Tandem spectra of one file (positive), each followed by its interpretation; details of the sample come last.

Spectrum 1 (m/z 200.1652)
mass: 55.0547; rel_int: 10; ann: C4H7+ | mass: 67.0546; rel_int: 43; ann: C5H7+ | mass: 69.0702; rel_int: 22; ann: C5H9+ | mass: 71.0495; rel_int: 26; ann: C4H7O+ | mass: 81.0701; rel_int: 100; ann: C6H9+ | mass: 83.0856; rel_int: 13; ann: C6H11+ | mass: 85.0649; rel_int: 56; ann: C5H9O+ | mass: 95.0856; rel_int: 99; ann: C7H11+ | mass: 97.0649; rel_int: 11; ann: C6H9O+ | mass: 105.0700; rel_int: 12; ann: C8H9+ loss of C3H13NO2 | mass: 107.0857; rel_int: 12; ann: C8H11+ loss of C3H11NO2 | mass: 109.1014; rel_int: 12; ann: C8H13+ loss of C3H9NO2 | mass: 119.0858; rel_int: 15; ann: C9H11+ loss of C2H11NO2 | mass: 121.1014; rel_int: 20; ann: C9H13+ loss of C2H9NO2 | mass: 123.1170; rel_int: 21; ann: C9H15+ loss of C2H7NO2 | mass: 128.1437; rel_int: 23 | mass: 128.9510; rel_int: 38 | mass: 135.9459; rel_int: 12 | mass: 147.1171; rel_int: 47; ann: C11H15+ loss of 2 H2O + NH3 | mass: 158.9613; rel_int: 11 | mass: 165.1276; rel_int: 30; ann: C11H17O+ loss of H2O + NH3 | mass: 183.1385; rel_int: 14; ann: C11H19O2+ loss of NH3
Call: Composition C11H22NO2+; not identified further. Estimated probability 0.96. Retention time: 3.6 min.

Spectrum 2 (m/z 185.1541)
mass: 67.0546; rel_int: 24; ann: C5H7+ | mass: 69.0702; rel_int: 26; ann: C5H9+ | mass: 71.0494; rel_int: 24; ann: C4H7O+ | mass: 81.0700; rel_int: 49; ann: C6H9+ | mass: 83.0856; rel_int: 26; ann: C6H11+ | mass: 84.9598; rel_int: 81 | mass: 85.0649; rel_int: 42; ann: C5H9O+ | mass: 93.0699; rel_int: 22; ann: C7H9+ loss of C4H12O2 | mass: 95.0855; rel_int: 19; ann: C7H11+ loss of C4H10O2 | mass: 97.0649; rel_int: 15; ann: C6H9O+ loss of C5H12O | mass: 107.0856; rel_int: 32; ann: C8H11+ loss of C3H10O2 | mass: 109.0650; rel_int: 74 | mass: 109.1013; rel_int: 35; ann: C8H13+ loss of C3H8O2 | mass: 114.9566; rel_int: 18 | mass: 116.9720; rel_int: 13 | mass: 117.9799; rel_int: 21 | mass: 121.1015; rel_int: 25; ann: C9H13+ loss of C2H8O2 | mass: 123.1170; rel_int: 100; ann: C9H15+ loss of C2H6O2 | mass: 133.1015; rel_int: 14; ann: C10H13+ loss of CH8O2 | mass: 143.9970; rel_int: 16 | mass: 149.1326; rel_int: 17; ann: C11H17+ loss of 2 H2O | mass: 167.1430; rel_int: 20; ann: C11H19O+ loss of H2O
Call: Likely formula C11H20O2 ([M+H]+, ion C11H21O2+). Estimated probability 0.93. Retention time: 3.7 min.
Candidates for C11H20O2 [M+H]+, with the chance of each: undecane-2,9-dione, CCC(=O)CCCCCCC(C)=O, p=10%; CCC(=O)C1(C)CC(O)CC1(C)C, p=4%; other, p=86%

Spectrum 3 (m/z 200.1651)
mass: 55.0547; rel_int: 8; ann: C4H7+ | mass: 67.0546; rel_int: 40; ann: C5H7+ | mass: 69.0702; rel_int: 22; ann: C5H9+ | mass: 71.0494; rel_int: 24; ann: C4H7O+ | mass: 81.0700; rel_int: 100; ann: C6H9+ | mass: 83.0857; rel_int: 12; ann: C6H11+ | mass: 85.0649; rel_int: 51; ann: C5H9O+ | mass: 91.0543; rel_int: 10; ann: C7H7+ | mass: 95.0856; rel_int: 94; ann: C7H11+ | mass: 97.0649; rel_int: 10; ann: C6H9O+ | mass: 99.0805; rel_int: 8; ann: C6H11O+ | mass: 105.0700; rel_int: 13; ann: C8H9+ loss of C3H13NO2 | mass: 107.0857; rel_int: 9; ann: C8H11+ loss of C3H11NO2 | mass: 109.1013; rel_int: 11; ann: C8H13+ loss of C3H9NO2 | mass: 119.0858; rel_int: 17; ann: C9H11+ loss of C2H11NO2 | mass: 121.1014; rel_int: 13; ann: C9H13+ loss of C2H9NO2 | mass: 123.1170; rel_int: 17; ann: C9H15+ loss of C2H7NO2 | mass: 128.1436; rel_int: 22 | mass: 128.9510; rel_int: 17 | mass: 147.1171; rel_int: 43; ann: C11H15+ loss of 2 H2O + NH3 | mass: 165.1276; rel_int: 32; ann: C11H17O+ loss of H2O + NH3 | mass: 183.1382; rel_int: 13; ann: C11H19O2+ loss of NH3
Call: Composition C11H22NO2+; not identified further. Estimated probability 0.96. Retention time: 3.8 min.

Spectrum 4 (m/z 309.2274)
mass: 57.0340; rel_int: 9; ann: C3H5O+ | mass: 59.0496; rel_int: 100; ann: C3H7O+ | mass: 60.0530; rel_int: 4 | mass: 81.0700; rel_int: 4 | mass: 86.0963; rel_int: 3 | mass: 95.0492; rel_int: 4; ann: C6H7O+ | mass: 99.0806; rel_int: 3 | mass: 101.0598; rel_int: 11; ann: C5H9O2+ | mass: 107.0856; rel_int: 3 | mass: 109.0650; rel_int: 14; ann: C7H9O+ | mass: 113.0599; rel_int: 3 | mass: 117.0912; rel_int: 15; ann: C6H13O2+ | mass: 123.0419; rel_int: 5 | mass: 123.0807; rel_int: 9; ann: C8H11O+ | mass: 125.0964; rel_int: 3 | mass: 126.1280; rel_int: 4 | mass: 133.0864; rel_int: 3 | mass: 149.0966; rel_int: 3 | mass: 151.0969; rel_int: 6; ann: C6H15O4+ | mass: 251.1259; rel_int: 3 | mass: 273.1855; rel_int: 3 | mass: 291.1955; rel_int: 8
Call: Likely formula C15H32O6 ([M+H]+, ion C15H33O6+). Estimated probability 0.98. Retention time: 3.8 min.
Candidates for C15H32O6 [M+H]+, with the chance of each: PPG (5), CC(O)COC(C)COC(C)COC(C)COC(C)CO, p=20%; other, p=80%

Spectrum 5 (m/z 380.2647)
mass: 57.0340; rel_int: 6; ann: C3H5O+ | mass: 67.0546; rel_int: 4; ann: C5H7+ | mass: 81.0701; rel_int: 9; ann: C6H9+ | mass: 89.0599; rel_int: 5; ann: C4H9O2+ | mass: 93.0699; rel_int: 5; ann: C7H9+ | mass: 97.0649; rel_int: 6; ann: C6H9O+ | mass: 99.0805; rel_int: 6; ann: C6H11O+ | mass: 109.0650; rel_int: 17; ann: C7H9O+ | mass: 123.0807; rel_int: 17; ann: C8H11O+ | mass: 127.0756; rel_int: 21; ann: C7H11O2+ | mass: 135.0807; rel_int: 4; ann: C9H11O+ | mass: 149.0963; rel_int: 13; ann: C10H13O+ | mass: 177.1275; rel_int: 4; ann: C12H17O+ | mass: 195.1388; rel_int: 5; ann: C12H19O2+ | mass: 217.1584; rel_int: 5; ann: C15H21O+ | mass: 223.1330; rel_int: 7 | mass: 237.1483; rel_int: 7 | mass: 241.1432; rel_int: 5 | mass: 273.1848; rel_int: 16 | mass: 291.1955; rel_int: 100; ann: C18H27O3+ loss of H11NO4 | mass: 292.1990; rel_int: 21 | mass: 309.2061; rel_int: 7; ann: C18H29O4+ loss of H9NO3
Call: Likely formula C18H34O7 ([M+NH4]+, ion C18H38NO7+). Estimated probability 0.93. Retention time: 3.7 min.

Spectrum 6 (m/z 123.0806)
mass: 56.9653; rel_int: 25 | mass: 61.0077; rel_int: 5 | mass: 67.0545; rel_int: 3 | mass: 70.0129; rel_int: 42 | mass: 79.0181; rel_int: 100; ann: C5H3O+ loss of C3H8 | mass: 81.0145; rel_int: 4 | mass: 81.0700; rel_int: 9; ann: C6H9+ loss of C2H2O | mass: 83.0605; rel_int: 2 | mass: 84.0445; rel_int: 3 | mass: 88.0232; rel_int: 28 | mass: 95.0856; rel_int: 4; ann: C7H11+ loss of CO | mass: 100.0244; rel_int: 2 | mass: 123.0807; rel_int: 73; ann: C8H11O+ (precursor)
Call: Likely formula C8H10O ([M+H]+, ion C8H11O+). Estimated probability 0.99. Retention time: 3.7 min.

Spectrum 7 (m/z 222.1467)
mass: 58.0656; rel_int: 8; ann: C3H8N+ | mass: 69.0702; rel_int: 9; ann: C5H9+ | mass: 73.0287; rel_int: 9; ann: C3H5O2+ | mass: 81.0700; rel_int: 10; ann: C6H9+ | mass: 93.0699; rel_int: 9; ann: C7H9+ | mass: 95.0856; rel_int: 14; ann: C7H11+ | mass: 107.0856; rel_int: 14; ann: C8H11+ | mass: 109.0650; rel_int: 8; ann: C7H9O+ | mass: 109.1014; rel_int: 13; ann: C8H13+ | mass: 113.9639; rel_int: 18 | mass: 119.0858; rel_int: 8; ann: C9H11+ | mass: 121.1014; rel_int: 12; ann: C9H13+ | mass: 123.0807; rel_int: 31; ann: C8H11O+ loss of C3H10NNaO | mass: 141.9588; rel_int: 19 | mass: 145.1015; rel_int: 9; ann: C11H13+ loss of H8NNaO2 | mass: 147.1170; rel_int: 11; ann: C11H15+ loss of H6NNaO2 | mass: 159.1167; rel_int: 7 | mass: 163.1118; rel_int: 13; ann: C11H15O+ loss of H6NNaO | mass: 187.1484; rel_int: 8 | mass: 205.1223; rel_int: 9 | mass: 205.1590; rel_int: 8 | mass: 222.1465; rel_int: 100; ann: C11H21NNaO2+ (precursor)
Call: Composition C11H21NNaO2+; not identified further. This ion alone may not settle the call. Estimated probability 0.92. Retention time: 3.9 min.

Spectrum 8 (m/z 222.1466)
mass: 58.0656; rel_int: 13; ann: C3H8N+ | mass: 73.0287; rel_int: 12; ann: C3H5O2+ | mass: 89.0598; rel_int: 11 | mass: 93.0700; rel_int: 14; ann: C7H9+ | mass: 95.0856; rel_int: 11; ann: C7H11+ | mass: 107.0858; rel_int: 10; ann: C8H11+ | mass: 113.9639; rel_int: 22 | mass: 119.0493; rel_int: 9 | mass: 121.0650; rel_int: 9; ann: C8H9O+ | mass: 121.1014; rel_int: 13; ann: C9H13+ | mass: 123.0806; rel_int: 37; ann: C8H11O+ loss of C3H10NNaO | mass: 141.9589; rel_int: 30 | mass: 145.1014; rel_int: 13; ann: C11H13+ loss of H8NNaO2 | mass: 159.9693; rel_int: 11 | mass: 163.1118; rel_int: 16; ann: C11H15O+ loss of H6NNaO | mass: 165.0549; rel_int: 11 | mass: 178.1227; rel_int: 9 | mass: 187.1485; rel_int: 9 | mass: 200.9731; rel_int: 12 | mass: 204.1746; rel_int: 9 | mass: 205.1227; rel_int: 10 | mass: 222.1467; rel_int: 100; ann: C11H21NNaO2+ (precursor)
Call: Composition C11H21NNaO2+; not identified further. This ion alone may not settle the call. Estimated probability 0.94. Retention time: 3.8 min.

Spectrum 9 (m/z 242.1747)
mass: 67.0546; rel_int: 49; ann: C5H7+ | mass: 69.0702; rel_int: 43; ann: C5H9+ | mass: 81.0700; rel_int: 90; ann: C6H9+ | mass: 93.0699; rel_int: 45; ann: C7H9+ | mass: 95.0856; rel_int: 100; ann: C7H11+ | mass: 97.0649; rel_int: 51; ann: C6H9O+ | mass: 107.0856; rel_int: 60; ann: C8H11+ | mass: 109.0650; rel_int: 40; ann: C7H9O+ | mass: 109.1014; rel_int: 56; ann: C8H13+ | mass: 111.0806; rel_int: 36; ann: C7H11O+ | mass: 119.0859; rel_int: 39; ann: C9H11+ | mass: 121.1014; rel_int: 64; ann: C9H13+ | mass: 123.0806; rel_int: 77; ann: C8H11O+ | mass: 126.1279; rel_int: 35 | mass: 133.1014; rel_int: 42; ann: C10H13+ | mass: 147.1170; rel_int: 37; ann: C11H15+ loss of C2H9NO3 | mass: 161.1325; rel_int: 89; ann: C12H17+ loss of CH7NO3 | mass: 169.0860; rel_int: 76; ann: C9H13O3+ loss of C4H11N | mass: 179.1433; rel_int: 35; ann: C12H19O+ loss of CH5NO2 | mass: 189.1275; rel_int: 33; ann: C13H17O+ loss of 2 H2O + NH3 | mass: 207.1383; rel_int: 62; ann: C13H19O2+ loss of H2O + NH3 | mass: 225.1485; rel_int: 53; ann: C13H21O3+ loss of NH3
Call: Composition C13H24NO3+; not identified further. Estimated probability 1.00. Retention time: 3.9 min.

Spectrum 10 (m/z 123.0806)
mass: 56.9653; rel_int: 25 | mass: 61.0078; rel_int: 4 | mass: 67.0546; rel_int: 3 | mass: 70.0129; rel_int: 46 | mass: 79.0181; rel_int: 100; ann: C5H3O+ loss of C3H8 | mass: 81.0145; rel_int: 3 | mass: 81.0701; rel_int: 12; ann: C6H9+ loss of C2H2O | mass: 83.0605; rel_int: 4 | mass: 84.0445; rel_int: 5 | mass: 88.0232; rel_int: 23 | mass: 95.0856; rel_int: 5; ann: C7H11+ loss of CO | mass: 123.0807; rel_int: 87; ann: C8H11O+ (precursor)
Call: Likely formula C8H10O ([M+H]+, ion C8H11O+). Estimated probability 0.99. Retention time: 3.9 min.

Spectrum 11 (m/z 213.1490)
mass: 55.0547; rel_int: 32; ann: C4H7+ | mass: 67.0546; rel_int: 33; ann: C5H7+ | mass: 69.0702; rel_int: 51; ann: C5H9+ | mass: 81.0700; rel_int: 67; ann: C6H9+ | mass: 83.0856; rel_int: 38; ann: C6H11+ | mass: 93.0699; rel_int: 48; ann: C7H9+ | mass: 95.0856; rel_int: 100; ann: C7H11+ | mass: 97.0649; rel_int: 94; ann: C6H9O+ | mass: 99.0441; rel_int: 36; ann: C5H7O2+ | mass: 107.0856; rel_int: 54; ann: C8H11+ | mass: 109.1014; rel_int: 58; ann: C8H13+ | mass: 111.0805; rel_int: 29; ann: C7H11O+ | mass: 121.1014; rel_int: 95; ann: C9H13+ loss of C3H8O3 | mass: 123.0807; rel_int: 85; ann: C8H11O+ loss of C4H10O2 | mass: 133.1015; rel_int: 29; ann: C10H13+ loss of C2H8O3 | mass: 135.1172; rel_int: 33; ann: C10H15+ loss of C2H6O3 | mass: 137.0965; rel_int: 69; ann: C9H13O+ loss of C3H8O2 | mass: 149.1327; rel_int: 43; ann: C11H17+ loss of CH2O2 + H2O | mass: 177.1277; rel_int: 35; ann: C12H17O+ loss of 2 H2O | mass: 177.1639; rel_int: 53 | mass: 195.1387; rel_int: 48; ann: C12H19O2+ loss of H2O | mass: 198.0502; rel_int: 39
Call: Composition C12H21O3+; not identified further. Estimated probability 1.00. Retention time: 3.8 min.

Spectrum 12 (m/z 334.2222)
mass: 57.0340; rel_int: 17; ann: C3H5O+ | mass: 59.0496; rel_int: 12; ann: C3H7O+ | mass: 67.0545; rel_int: 13; ann: C5H7+ | mass: 69.0702; rel_int: 21; ann: C5H9+ | mass: 71.0494; rel_int: 21; ann: C4H7O+ | mass: 79.0545; rel_int: 13; ann: C6H7+ | mass: 81.0700; rel_int: 13; ann: C6H9+ | mass: 85.0649; rel_int: 16; ann: C5H9O+ | mass: 95.0855; rel_int: 24; ann: C7H11+ | mass: 97.0648; rel_int: 100; ann: C6H9O+ | mass: 99.0442; rel_int: 33; ann: C5H7O2+ | mass: 101.0598; rel_int: 37; ann: C5H9O2+ | mass: 109.0650; rel_int: 30; ann: C7H9O+ | mass: 111.0442; rel_int: 17; ann: C6H7O2+ | mass: 111.0806; rel_int: 22; ann: C7H11O+ | mass: 113.0599; rel_int: 56; ann: C6H9O2+ | mass: 115.0755; rel_int: 27; ann: C6H11O2+ | mass: 123.0806; rel_int: 33; ann: C8H11O+ | mass: 131.0704; rel_int: 14; ann: C6H11O3+ | mass: 137.0965; rel_int: 13; ann: C9H13O+ | mass: 153.0910; rel_int: 13; ann: C9H13O2+ | mass: 155.1067; rel_int: 19; ann: C9H15O2+
Call: Likely formula C16H28O6 ([M+NH4]+, ion C16H32NO6+). Estimated probability 0.93. Retention time: 3.9 min.

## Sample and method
MS platform: Q Exactive
Study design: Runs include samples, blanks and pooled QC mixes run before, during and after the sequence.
Run type: blank
Data set: Laboratory UC Berkeley Metabolomics
Keywords: metabolomics, LC/MS
Repository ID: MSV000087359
